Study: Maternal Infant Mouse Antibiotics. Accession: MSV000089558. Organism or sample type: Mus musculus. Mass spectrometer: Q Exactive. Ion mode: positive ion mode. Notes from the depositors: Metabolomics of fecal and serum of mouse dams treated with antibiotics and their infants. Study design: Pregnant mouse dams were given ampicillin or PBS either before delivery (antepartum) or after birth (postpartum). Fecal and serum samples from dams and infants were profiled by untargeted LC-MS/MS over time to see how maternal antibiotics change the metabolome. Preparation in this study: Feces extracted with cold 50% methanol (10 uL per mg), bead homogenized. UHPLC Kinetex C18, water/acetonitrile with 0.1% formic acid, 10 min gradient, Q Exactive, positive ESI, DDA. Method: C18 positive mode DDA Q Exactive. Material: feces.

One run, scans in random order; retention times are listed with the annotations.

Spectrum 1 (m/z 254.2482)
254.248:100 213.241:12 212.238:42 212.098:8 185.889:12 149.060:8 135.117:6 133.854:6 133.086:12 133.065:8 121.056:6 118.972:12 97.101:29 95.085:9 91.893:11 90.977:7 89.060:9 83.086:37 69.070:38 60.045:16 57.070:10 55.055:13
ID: The ion is C16H32NO+. RT = 8.2 min.
Possible structures (probability): 0.17 N-[(Z)-tetradec-9-enyl]acetamide, CCCCC=CCCCCCCCCNC(C)=O as [M+H]+ | 0.11 N-(3-hydroxytetradecan-2-yl)acetamide, CCCCCCCCCCCC(O)C(C)NC(C)=O as [M+H-H2O]+ | 0.72 other
Fragment ions: 254.248: precursor | 212.238: C14H30N+ (loss of C2H2O) | 135.117: C10H15+ (loss of C6H17NO) | 97.101: C7H13+ (loss of C9H19NO) | 95.085: C7H11+ (loss of C9H21NO) | 83.086: C6H11+ (loss of C10H21NO) | 69.070: C5H9+ (loss of C11H23NO) | 60.045: C2H6NO+ (loss of C14H26) | 57.070: C4H9+ (loss of C12H23NO) | 55.055: C4H7+ (loss of C12H25NO)

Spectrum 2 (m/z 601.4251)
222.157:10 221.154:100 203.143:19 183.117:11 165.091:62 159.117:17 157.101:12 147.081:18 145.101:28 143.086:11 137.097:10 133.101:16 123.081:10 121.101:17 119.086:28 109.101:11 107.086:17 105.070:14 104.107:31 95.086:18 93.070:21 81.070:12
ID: The ion is C40H57O4+. Likely class: Prenol lipids. RT = 6.9 min.
Fragment ions: 221.154: C14H21O2+ | 203.143: C14H19O+ | 183.117: C14H15+ | 165.091: C10H13O2+ | 159.117: C12H15+ | 157.101: C12H13+ | 147.081: C10H11O+ | 145.101: C11H13+ | 143.086: C11H11+ | 137.097: C9H13O+ | 133.101: C10H13+ | 123.081: C8H11O+ | 121.101: C9H13+ | 119.086: C9H11+ | 109.101: C8H13+ | 107.086: C8H11+ | 105.070: C8H9+ | 95.086: C7H11+ | 93.070: C7H9+ | 81.070: C6H9+

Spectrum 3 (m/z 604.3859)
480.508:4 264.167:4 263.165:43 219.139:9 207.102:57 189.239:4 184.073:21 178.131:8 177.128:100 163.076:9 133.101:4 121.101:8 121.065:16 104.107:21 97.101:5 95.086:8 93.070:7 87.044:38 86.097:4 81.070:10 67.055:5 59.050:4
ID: The ion is C34H54NO8+. Likely class: Benzene and substituted derivatives. RT = 6.9 min.
Fragment ions: 263.165: C16H23O3+ | 219.139: C14H19O2+ | 207.102: C12H15O3+ | 184.073: C9H12O4+• | 177.128: C12H17O+ | 163.076: C10H11O2+ | 133.101: C10H13+ | 121.101: C9H13+ | 121.065: C8H9O+ | 97.101: C7H13+ | 95.086: C7H11+ | 93.070: C7H9+ | 87.044: C4H7O2+ | 81.070: C6H9+ | 67.055: C5H7+

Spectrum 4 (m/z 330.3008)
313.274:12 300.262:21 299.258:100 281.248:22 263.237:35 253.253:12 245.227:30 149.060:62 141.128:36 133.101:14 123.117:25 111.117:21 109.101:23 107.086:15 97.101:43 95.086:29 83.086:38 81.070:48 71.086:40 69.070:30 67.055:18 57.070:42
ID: The ion is C19H40NO3+. RT = 6.7 min.
Fragment ions: 313.274: C19H37O3+ (loss of NH3) | 299.258: C18H35O3+ (loss of CH5N) | 281.248: C18H33O2+ (loss of CH7NO) | 263.237: C18H31O+ (loss of CH9NO2) | 253.253: C17H33O+ (loss of C2H7NO2) | 245.227: C18H29+ (loss of CH11NO3) | 141.128: C9H17O+ (loss of C10H23NO2) | 133.101: C10H13+ (loss of C9H27NO3) | 123.117: C9H15+ | 111.117: C8H15+ | 109.101: C8H13+ | 107.086: C8H11+ | 97.101: C7H13+ | 95.086: C7H11+ | 83.086: C6H11+ | 81.070: C6H9+ | 71.086: C5H11+ | 69.070: C5H9+ | 67.055: C5H7+ | 57.070: C4H9+

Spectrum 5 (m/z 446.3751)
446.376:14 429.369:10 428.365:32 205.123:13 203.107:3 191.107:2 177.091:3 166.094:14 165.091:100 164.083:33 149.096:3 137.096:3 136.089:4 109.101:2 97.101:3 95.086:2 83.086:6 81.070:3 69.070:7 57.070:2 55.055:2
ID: Formula C27H47N3O2 ([M+H]+), rings plus double bonds: 6. No structure assigned. RT = 7.2 min.
Fragment ions: 446.376: precursor | 428.365: C27H46N3O+ (loss of H2O) | 205.123: C13H17O2+ | 165.091: C10H13O2+ | 164.083: C10H12O2+• | 83.086: C6H11+ | 69.070: C5H9+

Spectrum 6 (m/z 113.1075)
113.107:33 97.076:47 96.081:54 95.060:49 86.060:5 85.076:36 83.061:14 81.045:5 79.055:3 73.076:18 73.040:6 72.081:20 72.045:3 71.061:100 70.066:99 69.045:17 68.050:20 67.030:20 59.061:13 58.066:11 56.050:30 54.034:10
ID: Ion C6H13N2+, likely [M+H]+ of C6H12N2; structure open. RT = 7.2 min.
Fragment ions: 113.107: precursor | 97.076: C5H9N2+ (loss of CH4) | 96.081: C6H10N+ (loss of NH3) | 85.076: C4H9N2+ (loss of C2H4) | 83.061: C4H7N2+ (loss of C2H6) | 73.076: C3H9N2+ (loss of C3H4) | 72.081: C4H10N+ (loss of C2H3N) | 71.061: C3H7N2+ (loss of C3H6) | 70.066: C4H8N+ (loss of C2H5N) | 69.045: C3H5N2+ (loss of C3H8) | 68.050: C4H6N+ (loss of C2H7N) | 59.061: C2H7N2+ (loss of C4H6) | 58.066: C3H8N+ (loss of C3H5N) | 56.050: C3H6N+ (loss of C3H7N) | 54.034: C3H4N+ (loss of C3H9N)

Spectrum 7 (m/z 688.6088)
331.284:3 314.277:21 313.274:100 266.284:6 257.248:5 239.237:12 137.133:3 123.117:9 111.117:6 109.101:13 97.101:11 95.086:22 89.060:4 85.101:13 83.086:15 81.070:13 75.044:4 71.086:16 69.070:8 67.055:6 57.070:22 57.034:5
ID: Ion C40H82NO7+, likely [M+NH4]+ of C40H78O7; structure open. Likely class: Glycerolipids. RT = 7.5 min.
Possible structures for C40H78O7 [M+NH4]+ (probability): 0.06 CCCCCCCCCCCCCCCCCC(=O)OCC(O)COCC(O)COC(=O)CCCCCCCCCCCCCCC (in silico) | 0.04 CCCCCCCCCCCCCCCCCC(=O)OCC(COC(=O)CCCCCCCCCCCCCCC)OCC(O)CO | 0.04 CCCCCCCCCCCCCCCCCC(=O)OCC(CO)OC(CO)COC(=O)CCCCCCCCCCCCCCC | 0.86 other
Fragment ions: 313.274: C19H37O3+ | 266.284: C18H36N+ | 257.248: C16H33O2+ | 239.237: C16H31O+ | 123.117: C9H15+ | 111.117: C8H15+ | 109.101: C8H13+ | 97.101: C7H13+ | 95.086: C7H11+ | 85.101: C6H13+ | 83.086: C6H11+ | 81.070: C6H9+ | 75.044: C3H7O2+ | 71.086: C5H11+ | 69.070: C5H9+ | 67.055: C5H7+ | 57.070: C4H9+ | 57.034: C3H5O+

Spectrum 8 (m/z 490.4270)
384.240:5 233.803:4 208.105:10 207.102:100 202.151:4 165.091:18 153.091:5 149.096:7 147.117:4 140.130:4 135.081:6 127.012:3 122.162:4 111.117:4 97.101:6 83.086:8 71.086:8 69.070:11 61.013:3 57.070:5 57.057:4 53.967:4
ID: [M+NH4]+, C31H52O3, Cc1c(C)c2c(c(C)c1OC(C)=O)CCC(C)(CCCC(C)CCCC(C)CCCC(C)C)O2, alpha-TOCHOPHERYL ACETATE [level 2] Chain isomers are possible. Class: Lipids and lipid-like molecules / Prenol lipids. RT = 7.8 min.
Fragment ions: 207.102: C12H15O3+ | 165.091: C10H13O2+ | 153.091: C9H13O2+ | 149.096: C10H13O+ | 135.081: C9H11O+ | 111.117: C8H15+ | 97.101: C7H13+ | 83.086: C6H11+ | 71.086: C5H11+ | 69.070: C5H9+ | 57.070: C4H9+

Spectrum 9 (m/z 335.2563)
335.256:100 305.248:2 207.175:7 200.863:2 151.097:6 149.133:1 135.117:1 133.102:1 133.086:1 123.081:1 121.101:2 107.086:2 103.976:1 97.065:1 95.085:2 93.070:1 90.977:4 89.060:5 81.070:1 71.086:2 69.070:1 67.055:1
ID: The ion is C19H36NaO3+. Another ion of the same compound would help confirm this. RT = 6.7 min.
Fragment ions: 335.256: precursor | 207.175: C14H23O+ (loss of C5H13NaO2) | 149.133: C11H17+ (loss of C8H19NaO3) | 135.117: C10H15+ | 133.102: C10H13+ | 123.081: C8H11O+ | 121.101: C9H13+ | 107.086: C8H11+ | 97.065: C6H9O+ | 95.085: C7H11+ | 93.070: C7H9+ | 81.070: C6H9+ | 71.086: C5H11+ | 69.070: C5H9+ | 67.055: C5H7+

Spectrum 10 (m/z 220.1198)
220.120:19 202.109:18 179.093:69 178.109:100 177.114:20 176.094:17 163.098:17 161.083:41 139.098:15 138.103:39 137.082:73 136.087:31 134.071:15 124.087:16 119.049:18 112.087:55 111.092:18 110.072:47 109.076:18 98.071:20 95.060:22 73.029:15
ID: Ion formula probably C10H14N5O+. RT = 8.1 min.
Fragment ions: 220.120: precursor | 202.109: C10H12N5+ (loss of H2O) | 179.093: C8H11N4O+ (loss of C2H3N) | 178.109: C8H12N5+ (loss of C2H2O) | 176.094: C8H10N5+ (loss of C2H4O) | 163.098: C8H11N4+ (loss of C2H3NO) | 161.083: C8H9N4+ (loss of C2H5NO) | 139.098: C6H11N4+ (loss of C4H3NO) | 138.103: C7H12N3+ (loss of C3H2N2O) | 137.082: C6H9N4+ (loss of C4H5NO) | 136.087: C7H10N3+ (loss of C3H4N2O) | 134.071: C7H8N3+ (loss of C3H6N2O) | 124.087: C6H10N3+ (loss of C4H4N2O) | 112.087: C5H10N3+ (loss of C5H4N2O) | 111.092: C6H11N2+ (loss of C4H3N3O) | 110.072: C5H8N3+ (loss of C5H6N2O) | 109.076: C6H9N2+ (loss of C4H5N3O) | 98.071: C4H8N3+ (loss of C6H6N2O) | 95.060: C5H7N2+ (loss of C5H7N3O)

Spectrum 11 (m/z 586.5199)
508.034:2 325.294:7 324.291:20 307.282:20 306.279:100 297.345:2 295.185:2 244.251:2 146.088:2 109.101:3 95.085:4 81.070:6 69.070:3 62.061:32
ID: Ion C38H68NO3+, likely [M+H]+ of C38H67NO3; structure open. Likely class: Fatty Acyls. RT = 7.8 min.
Possible structures for C38H67NO3 [M+H]+ (probability): 0.17 CCCCCC=CCC=CCCCCCCCC(=O)NCCOC(=O)CCCCCCCC=CCC=CCCCCC (in silico) | 0.14 CCCCCC=CCC=CCCCCCCCC(=O)N(CCO)C(=O)CCCCCCCC=CCC=CCCCCC | 0.69 other
Fragment ions: 324.291: C20H38NO2+ | 306.279: C20H36NO+ | 95.085: C7H11+ | 81.070: C6H9+ | 62.061: C2H8NO+

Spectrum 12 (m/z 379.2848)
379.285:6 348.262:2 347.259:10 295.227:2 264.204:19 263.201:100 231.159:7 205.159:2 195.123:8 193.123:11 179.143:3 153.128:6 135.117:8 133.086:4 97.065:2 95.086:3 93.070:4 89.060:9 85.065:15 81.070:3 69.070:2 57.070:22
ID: Ion C23H39O4+, likely [M+H]+ of C23H38O4; structure open. Likely class: Fatty Acyls. RT = 7.1 min.
Fragment ions: 379.285: precursor | 347.259: C22H35O3+ (loss of CH4O) | 263.201: C17H27O2+ (loss of C6H12O2) | 231.159: C12H23O4+ (loss of C11H16) | 193.123: C12H17O2+ (loss of C11H22O2) | 153.128: C10H17O+ | 135.117: C10H15+ | 85.065: C5H9O+ | 57.070: C4H9+

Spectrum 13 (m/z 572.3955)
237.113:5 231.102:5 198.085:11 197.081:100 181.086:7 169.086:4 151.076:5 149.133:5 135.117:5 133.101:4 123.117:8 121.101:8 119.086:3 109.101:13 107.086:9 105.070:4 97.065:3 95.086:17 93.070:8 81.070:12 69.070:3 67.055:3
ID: Ion formula probably C34H54NO6+. RT = 7.1 min.
Fragment ions: 231.102: C14H15O3+ | 197.081: C10H13O4+ | 181.086: C10H13O3+ | 169.086: C9H13O3+ | 151.076: C9H11O2+ | 149.133: C11H17+ | 135.117: C10H15+ | 133.101: C10H13+ | 123.117: C9H15+ | 121.101: C9H13+ | 109.101: C8H13+ | 107.086: C8H11+ | 105.070: C8H9+ | 95.086: C7H11+ | 93.070: C7H9+ | 81.070: C6H9+
